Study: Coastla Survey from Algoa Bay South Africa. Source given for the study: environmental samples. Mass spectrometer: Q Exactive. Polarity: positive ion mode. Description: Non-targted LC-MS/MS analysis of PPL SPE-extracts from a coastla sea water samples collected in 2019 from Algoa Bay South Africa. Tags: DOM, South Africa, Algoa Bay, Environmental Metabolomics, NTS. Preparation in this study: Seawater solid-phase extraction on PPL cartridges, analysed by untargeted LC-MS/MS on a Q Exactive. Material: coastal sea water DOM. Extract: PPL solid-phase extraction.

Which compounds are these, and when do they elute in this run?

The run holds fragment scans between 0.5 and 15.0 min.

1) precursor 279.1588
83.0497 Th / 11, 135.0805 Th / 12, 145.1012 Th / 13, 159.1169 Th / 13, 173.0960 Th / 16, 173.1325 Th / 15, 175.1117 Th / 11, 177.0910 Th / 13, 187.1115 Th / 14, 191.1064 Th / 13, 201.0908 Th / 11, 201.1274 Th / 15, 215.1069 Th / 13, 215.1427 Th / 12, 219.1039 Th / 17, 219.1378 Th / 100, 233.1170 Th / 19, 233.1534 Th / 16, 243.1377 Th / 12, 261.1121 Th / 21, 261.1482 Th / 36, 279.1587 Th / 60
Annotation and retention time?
Composition C16H23O4+; not identified further. RT = 6.0 min.
Peaks:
- 83.0497: C5H7O+
- 159.1169: C12H15+
- 173.1325: C13H17+
- 175.1117: C12H15O+
- 177.0910: C11H13O2+
- 187.1115: C13H15O+ (loss of C3H8O3)
- 191.1064: C12H15O2+ (loss of C4H8O2)
- 201.0908: C13H13O2+ (loss of C3H10O2)
- 201.1274: C14H17O+ (loss of C2H6O3)
- 215.1069: C14H15O2+ (loss of C2H8O2)
- 215.1427: C15H19O+ (loss of CH2O2 + H2O)
- 219.1378: C14H19O2+ (loss of C2H4O2)
- 233.1170: C14H17O3+ (loss of C2H6O)
- 233.1534: C15H21O2+ (loss of CH2O2)
- 243.1377: C16H19O2+ (loss of 2 H2O)
- 261.1482: C16H21O3+ (loss of H2O)
- 279.1587: C16H23O4+ (precursor)

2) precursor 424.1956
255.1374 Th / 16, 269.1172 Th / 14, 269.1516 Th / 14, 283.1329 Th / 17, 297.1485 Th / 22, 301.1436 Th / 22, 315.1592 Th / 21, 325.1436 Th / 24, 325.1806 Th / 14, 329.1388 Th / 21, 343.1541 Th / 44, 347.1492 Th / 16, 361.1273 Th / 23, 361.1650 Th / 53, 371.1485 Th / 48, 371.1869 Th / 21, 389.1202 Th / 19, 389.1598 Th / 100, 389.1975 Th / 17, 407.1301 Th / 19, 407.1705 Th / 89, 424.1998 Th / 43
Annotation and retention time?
Likely formula C21H26O8 ([M+NH4]+, ion C21H30NO8+). RT = 5.5 min.
Peaks:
- 255.1374: C17H19O2+
- 283.1329: C18H19O3+
- 297.1485: C19H21O3+
- 301.1436: C18H21O4+
- 315.1592: C19H23O4+
- 325.1436: C20H21O4+ (loss of CH9NO4)
- 329.1388: C19H21O5+ (loss of C2H9NO3)
- 343.1541: C20H23O5+ (loss of CH7NO3)
- 347.1492: C19H23O6+ (loss of C2H7NO2)
- 361.1273: C19H21O7+ (loss of C2H9NO)
- 361.1650: C20H25O6+ (loss of CH5NO2)
- 371.1485: C21H23O6+ (loss of 2 H2O + NH3)
- 389.1598: C21H25O7+ (loss of H2O + NH3)
- 407.1705: C21H27O8+ (loss of NH3)
- 424.1998: C21H30NO8+ (precursor)

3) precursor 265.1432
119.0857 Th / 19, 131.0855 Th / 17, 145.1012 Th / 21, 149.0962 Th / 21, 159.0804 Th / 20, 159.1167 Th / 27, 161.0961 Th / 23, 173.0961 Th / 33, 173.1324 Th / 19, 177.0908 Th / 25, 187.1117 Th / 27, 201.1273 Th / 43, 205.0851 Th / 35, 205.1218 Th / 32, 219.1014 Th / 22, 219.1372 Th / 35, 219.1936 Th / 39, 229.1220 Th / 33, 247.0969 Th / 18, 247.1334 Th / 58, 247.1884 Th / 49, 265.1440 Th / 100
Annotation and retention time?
Composition C15H21O4+; not identified further. RT = 5.1 min.
Peaks:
- 119.0857: C9H11+
- 131.0855: C10H11+
- 149.0962: C10H13O+
- 159.0804: C11H11O+
- 159.1167: C12H15+
- 173.1324: C13H17+ (loss of C2H4O4)
- 177.0908: C11H13O2+ (loss of C4H8O2)
- 187.1117: C13H15O+ (loss of C2H6O3)
- 201.1273: C14H17O+ (loss of CH2O2 + H2O)
- 205.0851: C12H13O3+ (loss of C3H8O)
- 205.1218: C13H17O2+ (loss of C2H4O2)
- 219.1014: C13H15O3+ (loss of C2H6O)
- 219.1372: C14H19O2+ (loss of CH2O2)
- 229.1220: C15H17O2+ (loss of 2 H2O)
- 247.1334: C15H19O3+ (loss of H2O)
- 265.1440: C15H21O4+ (precursor)

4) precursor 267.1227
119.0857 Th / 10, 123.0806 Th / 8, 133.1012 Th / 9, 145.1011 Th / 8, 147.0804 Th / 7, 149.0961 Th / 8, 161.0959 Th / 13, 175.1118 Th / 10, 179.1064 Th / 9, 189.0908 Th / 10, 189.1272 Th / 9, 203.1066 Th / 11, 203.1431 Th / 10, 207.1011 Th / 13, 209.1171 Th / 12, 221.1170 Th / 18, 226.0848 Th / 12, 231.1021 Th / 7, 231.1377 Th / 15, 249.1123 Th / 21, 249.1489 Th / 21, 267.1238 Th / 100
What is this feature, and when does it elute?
Composition C14H19O5+; not identified further. RT = 5.1 min.
Peaks:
- 119.0857: C9H11+
- 147.0804: C10H11O+
- 149.0961: C10H13O+
- 175.1118: C12H15O+ (loss of C2H4O4)
- 179.1064: C11H15O2+ (loss of C3H4O3)
- 189.0908: C12H13O2+ (loss of C2H6O3)
- 189.1272: C13H17O+ (loss of CH2O4)
- 203.1066: C13H15O2+ (loss of CH2O2 + H2O)
- 207.1011: C12H15O3+ (loss of C2H4O2)
- 209.1171: C12H17O3+ (loss of C2H2O2)
- 221.1170: C13H17O3+ (loss of CH2O2)
- 231.1021: C14H15O3+ (loss of 2 H2O)
- 249.1123: C14H17O4+ (loss of H2O)
- 267.1238: C14H19O5+ (precursor)

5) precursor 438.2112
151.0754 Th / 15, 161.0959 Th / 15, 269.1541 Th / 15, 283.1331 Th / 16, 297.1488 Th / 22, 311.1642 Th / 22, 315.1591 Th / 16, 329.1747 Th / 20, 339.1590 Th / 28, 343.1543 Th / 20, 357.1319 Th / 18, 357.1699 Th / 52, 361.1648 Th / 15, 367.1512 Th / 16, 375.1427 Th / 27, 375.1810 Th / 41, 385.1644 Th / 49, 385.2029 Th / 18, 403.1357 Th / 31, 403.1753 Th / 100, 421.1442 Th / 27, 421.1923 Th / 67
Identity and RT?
Likely formula C22H28O8 ([M+NH4]+, ion C22H32NO8+). RT = 6.0 min.
Peaks:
- 151.0754: C9H11O2+
- 269.1541: C18H21O2+
- 297.1488: C19H21O3+
- 311.1642: C20H23O3+
- 315.1591: C19H23O4+
- 329.1747: C20H25O4+
- 339.1590: C21H23O4+ (loss of CH9NO4)
- 343.1543: C20H23O5+ (loss of C2H9NO3)
- 357.1699: C21H25O5+ (loss of CH7NO3)
- 361.1648: C20H25O6+ (loss of C2H7NO2)
- 375.1810: C21H27O6+ (loss of CH5NO2)
- 385.1644: C22H25O6+ (loss of 2 H2O + NH3)
- 403.1753: C22H27O7+ (loss of H2O + NH3)

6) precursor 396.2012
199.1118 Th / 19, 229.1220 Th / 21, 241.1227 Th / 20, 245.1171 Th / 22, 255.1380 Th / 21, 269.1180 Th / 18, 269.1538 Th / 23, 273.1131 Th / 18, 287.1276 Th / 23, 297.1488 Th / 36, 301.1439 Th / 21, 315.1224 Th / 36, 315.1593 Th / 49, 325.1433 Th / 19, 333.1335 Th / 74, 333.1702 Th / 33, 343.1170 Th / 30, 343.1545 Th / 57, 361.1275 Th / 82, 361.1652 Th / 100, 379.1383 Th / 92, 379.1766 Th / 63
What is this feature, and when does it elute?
Likely formula C20H26O7 ([M+NH4]+, ion C20H30NO7+). RT = 5.1 min.
Peaks:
- 199.1118: C14H15O+
- 229.1220: C15H17O2+
- 245.1171: C15H17O3+
- 255.1380: C17H19O2+
- 269.1180: C17H17O3+
- 269.1538: C18H21O2+
- 287.1276: C17H19O4+
- 297.1488: C19H21O3+ (loss of CH9NO4)
- 301.1439: C18H21O4+ (loss of C2H9NO3)
- 315.1224: C18H19O5+ (loss of C2H11NO2)
- 315.1593: C19H23O4+ (loss of CH7NO3)
- 325.1433: C20H21O4+ (loss of H9NO3)
- 333.1335: C18H21O6+ (loss of C2H9NO)
- 333.1702: C19H25O5+ (loss of CH5NO2)
- 343.1545: C20H23O5+ (loss of 2 H2O + NH3)
- 361.1652: C20H25O6+ (loss of H2O + NH3)

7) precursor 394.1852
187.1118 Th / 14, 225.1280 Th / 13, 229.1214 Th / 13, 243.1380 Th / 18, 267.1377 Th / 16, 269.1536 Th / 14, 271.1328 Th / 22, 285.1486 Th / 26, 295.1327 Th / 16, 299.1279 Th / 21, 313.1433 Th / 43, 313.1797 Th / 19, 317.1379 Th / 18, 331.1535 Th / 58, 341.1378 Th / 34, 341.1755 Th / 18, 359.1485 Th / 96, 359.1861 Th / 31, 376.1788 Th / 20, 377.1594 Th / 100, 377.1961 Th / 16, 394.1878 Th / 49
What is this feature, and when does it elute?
Likely formula C20H24O7 ([M+NH4]+, ion C20H28NO7+). RT = 5.9 min.
Peaks:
- 187.1118: C13H15O+
- 225.1280: C16H17O+
- 229.1214: C15H17O2+
- 243.1380: C16H19O2+
- 267.1377: C18H19O2+
- 269.1536: C18H21O2+
- 271.1328: C17H19O3+
- 285.1486: C18H21O3+
- 295.1327: C19H19O3+ (loss of CH9NO4)
- 299.1279: C18H19O4+ (loss of C2H9NO3)
- 313.1433: C19H21O4+ (loss of CH7NO3)
- 317.1379: C18H21O5+ (loss of C2H7NO2)
- 331.1535: C19H23O5+ (loss of CH5NO2)
- 341.1378: C20H21O5+ (loss of 2 H2O + NH3)
- 359.1485: C20H23O6+ (loss of H2O + NH3)
- 377.1594: C20H25O7+ (loss of NH3)
- 394.1878: C20H28NO7+ (precursor)

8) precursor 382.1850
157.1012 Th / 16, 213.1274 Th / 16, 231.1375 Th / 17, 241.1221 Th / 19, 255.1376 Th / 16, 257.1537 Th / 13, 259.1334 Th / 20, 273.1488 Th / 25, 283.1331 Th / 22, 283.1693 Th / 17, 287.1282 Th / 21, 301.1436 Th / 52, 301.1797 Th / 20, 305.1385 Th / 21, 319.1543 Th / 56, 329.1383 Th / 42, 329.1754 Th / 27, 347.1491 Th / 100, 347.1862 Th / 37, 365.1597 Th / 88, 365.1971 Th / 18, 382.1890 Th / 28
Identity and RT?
Likely formula C19H24O7 ([M+NH4]+, ion C19H28NO7+). RT = 5.8 min.
Peaks:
- 157.1012: C12H13+
- 213.1274: C15H17O+
- 231.1375: C15H19O2+
- 241.1221: C16H17O2+
- 255.1376: C17H19O2+
- 257.1537: C17H21O2+
- 259.1334: C16H19O3+
- 273.1488: C17H21O3+
- 283.1331: C18H19O3+ (loss of CH9NO4)
- 287.1282: C17H19O4+ (loss of C2H9NO3)
- 301.1436: C18H21O4+ (loss of CH7NO3)
- 305.1385: C17H21O5+ (loss of C2H7NO2)
- 319.1543: C18H23O5+ (loss of CH5NO2)
- 329.1383: C19H21O5+ (loss of 2 H2O + NH3)
- 347.1491: C19H23O6+ (loss of H2O + NH3)
- 365.1597: C19H25O7+ (loss of NH3)
- 382.1890: C19H28NO7+ (precursor)

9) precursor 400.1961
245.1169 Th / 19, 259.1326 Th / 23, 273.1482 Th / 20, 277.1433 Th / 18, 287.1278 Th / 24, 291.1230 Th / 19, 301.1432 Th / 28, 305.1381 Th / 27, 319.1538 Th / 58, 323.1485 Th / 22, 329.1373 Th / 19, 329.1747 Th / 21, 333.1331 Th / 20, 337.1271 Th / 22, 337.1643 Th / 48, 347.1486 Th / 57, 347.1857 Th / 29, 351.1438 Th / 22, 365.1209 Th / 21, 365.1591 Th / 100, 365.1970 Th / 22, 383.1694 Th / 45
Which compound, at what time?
Likely formula C19H26O8 ([M+NH4]+, ion C19H30NO8+). RT = 5.7 min.
Peaks:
- 259.1326: C16H19O3+
- 273.1482: C17H21O3+
- 277.1433: C16H21O4+
- 287.1278: C17H19O4+
- 291.1230: C16H19O5+
- 301.1432: C18H21O4+ (loss of CH9NO4)
- 305.1381: C17H21O5+ (loss of C2H9NO3)
- 319.1538: C18H23O5+ (loss of CH7NO3)
- 323.1485: C17H23O6+ (loss of C2H7NO2)
- 333.1331: C18H21O6+ (loss of CH9NO2)
- 337.1643: C18H25O6+ (loss of CH5NO2)
- 347.1486: C19H23O6+ (loss of 2 H2O + NH3)
- 351.1438: C18H23O7+ (loss of CH7NO)
- 365.1591: C19H25O7+ (loss of H2O + NH3)
- 383.1694: C19H27O8+ (loss of NH3)

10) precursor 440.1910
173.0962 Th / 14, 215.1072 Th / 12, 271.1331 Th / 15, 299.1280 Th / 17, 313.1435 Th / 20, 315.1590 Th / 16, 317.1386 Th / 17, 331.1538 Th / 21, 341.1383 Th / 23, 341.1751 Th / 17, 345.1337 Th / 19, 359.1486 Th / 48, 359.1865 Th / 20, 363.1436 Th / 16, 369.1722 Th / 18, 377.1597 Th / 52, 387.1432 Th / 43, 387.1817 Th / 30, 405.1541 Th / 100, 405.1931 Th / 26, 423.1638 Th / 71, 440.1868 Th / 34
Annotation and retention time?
Likely formula C21H26O9 ([M+NH4]+, ion C21H30NO9+). RT = 5.3 min.
Peaks:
- 215.1072: C14H15O2+
- 271.1331: C17H19O3+
- 299.1280: C18H19O4+
- 313.1435: C19H21O4+
- 315.1590: C19H23O4+
- 317.1386: C18H21O5+
- 331.1538: C19H23O5+
- 341.1383: C20H21O5+ (loss of CH9NO4)
- 345.1337: C19H21O6+ (loss of C2H9NO3)
- 359.1486: C20H23O6+ (loss of CH7NO3)
- 363.1436: C19H23O7+ (loss of C2H7NO2)
- 377.1597: C20H25O7+ (loss of CH5NO2)
- 387.1432: C21H23O7+ (loss of 2 H2O + NH3)
- 405.1541: C21H25O8+ (loss of H2O + NH3)
- 423.1638: C21H27O9+ (loss of NH3)
- 440.1868: C21H30NO9+ (precursor)

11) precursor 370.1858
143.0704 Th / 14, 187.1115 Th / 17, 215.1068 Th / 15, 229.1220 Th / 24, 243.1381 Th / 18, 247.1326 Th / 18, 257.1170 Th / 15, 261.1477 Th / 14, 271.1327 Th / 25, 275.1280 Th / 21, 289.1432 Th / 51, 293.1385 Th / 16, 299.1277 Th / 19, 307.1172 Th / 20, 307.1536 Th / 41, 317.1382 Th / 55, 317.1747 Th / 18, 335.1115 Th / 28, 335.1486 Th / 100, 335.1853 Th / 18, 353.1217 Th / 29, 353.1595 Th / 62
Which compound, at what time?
Likely formula C18H24O7 ([M+NH4]+, ion C18H28NO7+). RT = 5.0 min.
Peaks:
- 143.0704: C7H11O3+
- 187.1115: C13H15O+
- 229.1220: C15H17O2+
- 243.1381: C16H19O2+
- 247.1326: C15H19O3+
- 257.1170: C16H17O3+
- 261.1477: C16H21O3+
- 271.1327: C17H19O3+ (loss of CH9NO4)
- 275.1280: C16H19O4+ (loss of C2H9NO3)
- 289.1432: C17H21O4+ (loss of CH7NO3)
- 293.1385: C16H21O5+ (loss of C2H7NO2)
- 299.1277: C18H19O4+ (loss of H9NO3)
- 307.1172: C16H19O6+ (loss of C2H9NO)
- 307.1536: C17H23O5+ (loss of CH5NO2)
- 317.1382: C18H21O5+ (loss of 2 H2O + NH3)
- 335.1486: C18H23O6+ (loss of H2O + NH3)
- 353.1595: C18H25O7+ (loss of NH3)

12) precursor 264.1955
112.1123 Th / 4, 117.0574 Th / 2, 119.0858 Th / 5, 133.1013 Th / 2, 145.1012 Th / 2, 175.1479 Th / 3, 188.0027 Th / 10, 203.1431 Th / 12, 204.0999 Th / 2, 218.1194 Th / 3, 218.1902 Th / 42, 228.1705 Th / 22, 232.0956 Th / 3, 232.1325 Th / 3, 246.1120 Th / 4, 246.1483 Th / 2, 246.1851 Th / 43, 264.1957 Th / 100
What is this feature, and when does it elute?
Likely formula C16H25NO2 ([M+H]+, ion C16H26NO2+). RT = 5.0 min.
Peaks:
- 112.1123: C7H14N+
- 119.0858: C9H11+
- 175.1479: C13H19+ (loss of C3H7NO2)
- 203.1431: C14H19O+ (loss of C2H7NO)
- 218.1902: C15H24N+ (loss of CH2O2)
- 246.1851: C16H24NO+ (loss of H2O)
- 264.1957: C16H26NO2+ (precursor)

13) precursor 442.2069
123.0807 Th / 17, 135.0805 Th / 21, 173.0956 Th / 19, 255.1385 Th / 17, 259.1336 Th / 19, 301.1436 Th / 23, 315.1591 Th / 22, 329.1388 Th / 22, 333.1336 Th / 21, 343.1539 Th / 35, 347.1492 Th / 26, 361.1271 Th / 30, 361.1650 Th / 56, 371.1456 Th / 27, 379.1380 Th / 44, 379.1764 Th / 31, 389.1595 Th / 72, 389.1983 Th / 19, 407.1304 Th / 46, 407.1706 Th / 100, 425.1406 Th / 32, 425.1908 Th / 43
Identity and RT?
Likely formula C21H28O9 ([M+NH4]+, ion C21H32NO9+). RT = 5.3 min.
Peaks:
- 259.1336: C16H19O3+
- 301.1436: C18H21O4+
- 315.1591: C19H23O4+
- 329.1388: C19H21O5+
- 333.1336: C18H21O6+
- 343.1539: C20H23O5+ (loss of CH9NO4)
- 347.1492: C19H23O6+ (loss of C2H9NO3)
- 361.1650: C20H25O6+ (loss of CH7NO3)
- 379.1380: C19H23O8+ (loss of C2H9NO)
- 379.1764: C20H27O7+ (loss of CH5NO2)
- 389.1595: C21H25O7+ (loss of 2 H2O + NH3)
- 407.1706: C21H27O8+ (loss of H2O + NH3)

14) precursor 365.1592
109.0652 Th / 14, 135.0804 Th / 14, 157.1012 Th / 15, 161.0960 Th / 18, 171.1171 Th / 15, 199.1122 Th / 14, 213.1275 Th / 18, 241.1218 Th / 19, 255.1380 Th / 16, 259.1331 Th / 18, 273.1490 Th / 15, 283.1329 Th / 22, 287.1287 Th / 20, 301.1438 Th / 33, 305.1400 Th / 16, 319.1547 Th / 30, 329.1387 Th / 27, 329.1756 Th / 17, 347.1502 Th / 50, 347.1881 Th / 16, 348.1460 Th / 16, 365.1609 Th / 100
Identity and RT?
Composition C19H25O7+; not identified further. RT = 5.0 min.
Peaks:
- 109.0652: C7H9O+
- 157.1012: C12H13+
- 171.1171: C13H15+
- 199.1122: C14H15O+
- 213.1275: C15H17O+
- 241.1218: C16H17O2+
- 255.1380: C17H19O2+
- 259.1331: C16H19O3+
- 273.1490: C17H21O3+ (loss of C2H4O4)
- 283.1329: C18H19O3+ (loss of CH6O4)
- 287.1287: C17H19O4+ (loss of C2H6O3)
- 301.1438: C18H21O4+ (loss of CH2O2 + H2O)
- 319.1547: C18H23O5+ (loss of CH2O2)
- 329.1387: C19H21O5+ (loss of 2 H2O)
- 347.1502: C19H23O6+ (loss of H2O)
- 365.1609: C19H25O7+ (precursor)

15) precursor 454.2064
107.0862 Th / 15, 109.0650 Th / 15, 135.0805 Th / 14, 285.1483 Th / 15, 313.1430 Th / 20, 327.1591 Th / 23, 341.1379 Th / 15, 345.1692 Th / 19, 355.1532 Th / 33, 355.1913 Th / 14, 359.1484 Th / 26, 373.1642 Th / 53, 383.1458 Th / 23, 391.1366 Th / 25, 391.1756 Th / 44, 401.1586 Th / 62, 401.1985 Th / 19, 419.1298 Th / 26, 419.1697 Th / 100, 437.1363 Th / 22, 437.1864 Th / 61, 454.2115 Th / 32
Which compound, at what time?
Likely formula C22H28O9 ([M+NH4]+, ion C22H32NO9+). Likely class: Prenol lipids. RT = 5.5 min.
Peaks:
- 107.0862: C8H11+
- 109.0650: C7H9O+
- 285.1483: C18H21O3+
- 313.1430: C19H21O4+
- 327.1591: C20H23O4+
- 341.1379: C20H21O5+
- 345.1692: C20H25O5+
- 355.1532: C21H23O5+ (loss of CH9NO4)
- 359.1484: C20H23O6+ (loss of C2H9NO3)
- 373.1642: C21H25O6+ (loss of CH7NO3)
- 391.1756: C21H27O7+ (loss of CH5NO2)
- 401.1586: C22H25O7+ (loss of 2 H2O + NH3)
- 419.1697: C22H27O8+ (loss of H2O + NH3)
- 454.2115: C22H32NO9+ (precursor)

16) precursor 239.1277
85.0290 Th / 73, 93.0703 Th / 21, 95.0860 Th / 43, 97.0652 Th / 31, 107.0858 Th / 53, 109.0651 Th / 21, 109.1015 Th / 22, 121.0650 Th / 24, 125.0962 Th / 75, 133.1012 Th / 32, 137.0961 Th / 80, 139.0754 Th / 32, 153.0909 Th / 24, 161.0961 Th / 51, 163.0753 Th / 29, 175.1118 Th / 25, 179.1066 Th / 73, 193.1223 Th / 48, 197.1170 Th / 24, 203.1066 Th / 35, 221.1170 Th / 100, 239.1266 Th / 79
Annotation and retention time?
Likely formula C13H18O4 ([M+H]+, ion C13H19O4+). RT = 6.1 min.
Peaks:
- 85.0290: C4H5O2+
- 93.0703: C7H9+
- 95.0860: C7H11+
- 97.0652: C6H9O+
- 107.0858: C8H11+
- 109.0651: C7H9O+
- 109.1015: C8H13+
- 121.0650: C8H9O+
- 125.0962: C8H13O+
- 137.0961: C9H13O+
- 139.0754: C8H11O2+
- 153.0909: C9H13O2+ (loss of C4H6O2)
- 163.0753: C10H11O2+ (loss of C3H8O2)
- 175.1118: C12H15O+ (loss of CH2O2 + H2O)
- 179.1066: C11H15O2+ (loss of C2H4O2)
- 193.1223: C12H17O2+ (loss of CH2O2)
- 197.1170: C11H17O3+ (loss of C2H2O)
- 203.1066: C13H15O2+ (loss of 2 H2O)
- 221.1170: C13H17O3+ (loss of H2O)
- 239.1266: C13H19O4+ (precursor)

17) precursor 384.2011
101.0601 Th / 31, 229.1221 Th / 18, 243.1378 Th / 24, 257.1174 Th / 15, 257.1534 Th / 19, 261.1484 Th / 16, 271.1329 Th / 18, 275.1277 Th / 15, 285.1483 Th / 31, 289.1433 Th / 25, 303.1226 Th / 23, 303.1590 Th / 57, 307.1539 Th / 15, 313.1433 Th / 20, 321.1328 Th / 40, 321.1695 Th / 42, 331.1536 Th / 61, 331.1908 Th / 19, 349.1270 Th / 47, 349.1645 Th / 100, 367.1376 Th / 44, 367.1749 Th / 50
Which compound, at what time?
Likely formula C19H26O7 ([M+NH4]+, ion C19H30NO7+). RT = 5.8 min.
Peaks:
- 101.0601: C5H9O2+
- 243.1378: C16H19O2+
- 257.1174: C16H17O3+
- 257.1534: C17H21O2+
- 261.1484: C16H21O3+
- 271.1329: C17H19O3+
- 275.1277: C16H19O4+
- 285.1483: C18H21O3+ (loss of CH9NO4)
- 289.1433: C17H21O4+ (loss of C2H9NO3)
- 303.1226: C17H19O5+ (loss of C2H11NO2)
- 303.1590: C18H23O4+ (loss of CH7NO3)
- 307.1539: C17H23O5+ (loss of C2H7NO2)
- 313.1433: C19H21O4+ (loss of H9NO3)
- 321.1328: C17H21O6+ (loss of C2H9NO)
- 321.1695: C18H25O5+ (loss of CH5NO2)
- 331.1536: C19H23O5+ (loss of 2 H2O + NH3)
- 349.1645: C19H25O6+ (loss of H2O + NH3)
- 367.1749: C19H27O7+ (loss of NH3)

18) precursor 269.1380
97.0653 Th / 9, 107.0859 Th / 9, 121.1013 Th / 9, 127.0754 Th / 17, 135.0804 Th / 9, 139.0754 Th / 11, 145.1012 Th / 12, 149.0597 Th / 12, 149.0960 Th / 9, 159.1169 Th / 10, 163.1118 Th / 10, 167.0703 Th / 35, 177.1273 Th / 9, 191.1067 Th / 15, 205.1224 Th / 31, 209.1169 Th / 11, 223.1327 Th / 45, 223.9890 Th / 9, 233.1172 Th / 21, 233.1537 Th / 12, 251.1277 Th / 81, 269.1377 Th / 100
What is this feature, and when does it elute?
Likely formula C14H20O5 ([M+H]+, ion C14H21O5+). RT = 5.5 min.
Peaks:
- 97.0653: C6H9O+
- 107.0859: C8H11+
- 127.0754: C7H11O2+
- 139.0754: C8H11O2+
- 149.0597: C9H9O2+
- 149.0960: C10H13O+
- 159.1169: C12H15+
- 163.1118: C11H15O+
- 167.0703: C9H11O3+
- 177.1273: C12H17O+ (loss of C2H4O4)
- 191.1067: C12H15O2+ (loss of C2H6O3)
- 205.1224: C13H17O2+ (loss of CH2O2 + H2O)
- 209.1169: C12H17O3+ (loss of C2H4O2)
- 223.1327: C13H19O3+ (loss of CH2O2)
- 233.1172: C14H17O3+ (loss of 2 H2O)
- 251.1277: C14H19O4+ (loss of H2O)
- 269.1377: C14H21O5+ (precursor)

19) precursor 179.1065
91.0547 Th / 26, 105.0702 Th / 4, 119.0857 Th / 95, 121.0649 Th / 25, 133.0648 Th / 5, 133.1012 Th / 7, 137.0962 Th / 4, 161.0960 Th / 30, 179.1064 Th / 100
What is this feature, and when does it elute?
Composition C11H15O2+; not identified further. RT = 5.5 min.
Peaks:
- 91.0547: C7H7+ (loss of C4H8O2)
- 105.0702: C8H9+ (loss of C3H6O2)
- 119.0857: C9H11+ (loss of C2H4O2)
- 121.0649: C8H9O+ (loss of C3H6O)
- 133.0648: C9H9O+ (loss of C2H6O)
- 137.0962: C9H13O+ (loss of C2H2O)
- 179.1064: C11H15O2+ (precursor)

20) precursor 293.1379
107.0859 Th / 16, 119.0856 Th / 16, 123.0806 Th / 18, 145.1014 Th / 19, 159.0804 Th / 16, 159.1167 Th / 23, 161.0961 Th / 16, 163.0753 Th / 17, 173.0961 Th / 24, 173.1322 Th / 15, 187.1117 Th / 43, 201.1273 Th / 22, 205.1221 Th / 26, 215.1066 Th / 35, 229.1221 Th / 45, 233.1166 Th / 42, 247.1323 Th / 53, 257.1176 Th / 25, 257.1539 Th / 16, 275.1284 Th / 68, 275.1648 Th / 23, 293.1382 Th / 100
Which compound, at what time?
Composition C16H21O5+; not identified further. RT = 5.8 min.
Peaks:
- 107.0859: C8H11+
- 119.0856: C9H11+
- 159.0804: C11H11O+
- 159.1167: C12H15+
- 163.0753: C10H11O2+
- 173.1322: C13H17+
- 187.1117: C13H15O+
- 201.1273: C14H17O+ (loss of C2H4O4)
- 205.1221: C13H17O2+ (loss of C3H4O3)
- 215.1066: C14H15O2+ (loss of C2H6O3)
- 229.1221: C15H17O2+ (loss of CH2O2 + H2O)
- 233.1166: C14H17O3+ (loss of C2H4O2)
- 247.1323: C15H19O3+ (loss of CH2O2)
- 257.1176: C16H17O3+ (loss of 2 H2O)
- 275.1284: C16H19O4+ (loss of H2O)
- 293.1382: C16H21O5+ (precursor)
